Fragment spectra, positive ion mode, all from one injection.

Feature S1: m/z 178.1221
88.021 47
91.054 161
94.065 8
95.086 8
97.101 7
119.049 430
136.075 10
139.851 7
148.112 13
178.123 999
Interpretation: The ion is C11H16NO+. Estimated probability 1.00. RT 9.8 min.
Chance of each structure for C11H16NO [M]+: 0.31 trimethyl(phenacyl)azanium, C[N+](C)(C)CC(=O)c1ccccc1 | 0.69 other
Fragment ions: 178.123 = C11H16NO+ precursor | 119.049 = C8H7O+ (C3H9N lost) | 91.054 = C7H7+ (C4H9NO lost)

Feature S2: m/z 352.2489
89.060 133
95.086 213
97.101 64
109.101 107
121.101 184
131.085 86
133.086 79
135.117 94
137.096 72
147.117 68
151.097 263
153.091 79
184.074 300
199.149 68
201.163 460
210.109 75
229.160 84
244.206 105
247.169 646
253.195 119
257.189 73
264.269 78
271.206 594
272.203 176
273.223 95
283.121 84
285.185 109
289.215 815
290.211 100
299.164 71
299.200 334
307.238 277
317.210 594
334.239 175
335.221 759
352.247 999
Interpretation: Level 4: C20H34NO4+. RT 9.8 min.
Fragment ions: 352.247 = C20H34NO4+ precursor | 335.221 = C20H31O4+ (NH3 lost) | 334.239 = C20H32NO3+ (H2O lost) | 317.210 = C20H29O3+ (H2O + NH3 lost) | 299.200 = C20H27O2+ (2 H2O + NH3 lost) | 290.211 = C18H28NO2+ (C2H6O2 lost) | 289.215 = C19H29O2+ (CH5NO2 lost) | 285.185 = C19H25O2+ (CH9NO2 lost) | 273.223 = C19H29O+ (CH5NO3 lost) | 271.206 = C19H27O+ (CH7NO3 lost) | 264.269 = C18H34N+ (C2O4 lost) | 257.189 = C18H25O+ (C2H9NO3 lost) | 253.195 = C19H25+ (CH9NO4 lost) | 247.169 = C16H23O2+ | 244.206 = C17H26N+ | 201.163 = C15H21+ | 184.074 = C9H12O4+• | 153.091 = C9H13O2+ | 151.097 = C6H15O4+ | 147.117 = C11H15+ | 137.096 = C9H13O+ | 135.117 = C10H15+ | 131.085 = C10H11+ | 121.101 = C9H13+ | 109.101 = C8H13+ | 97.101 = C7H13+ | 95.086 = C7H11+

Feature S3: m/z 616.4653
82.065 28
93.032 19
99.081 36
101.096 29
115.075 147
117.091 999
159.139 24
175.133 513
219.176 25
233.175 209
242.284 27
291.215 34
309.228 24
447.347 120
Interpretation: [M+NH4]+ of C30H62O11: PPG (10), CC(O)COC(C)COC(C)COC(C)COC(C)COC(C)COC(C)COC(C)COC(C)COC(C)CO, or an isomer much like it. Estimated probability 0.94. RT 9.9 min.
Chance of each structure for C30H62O11 [M+NH4]+: 0.48 PPG (10), CC(O)COC(C)COC(C)COC(C)COC(C)COC(C)COC(C)COC(C)COC(C)COC(C)CO | 0.10 CC(O)COC(C)COC(C)COC(C)COC(C)COCC(C)OCC(C)OCC(C)OCC(C)OCC(C)O | 0.42 other
Fragment ions: 233.175 = C12H25O4+ | 175.133 = C9H19O3+ | 117.091 = C6H13O2+ | 115.075 = C6H11O2+
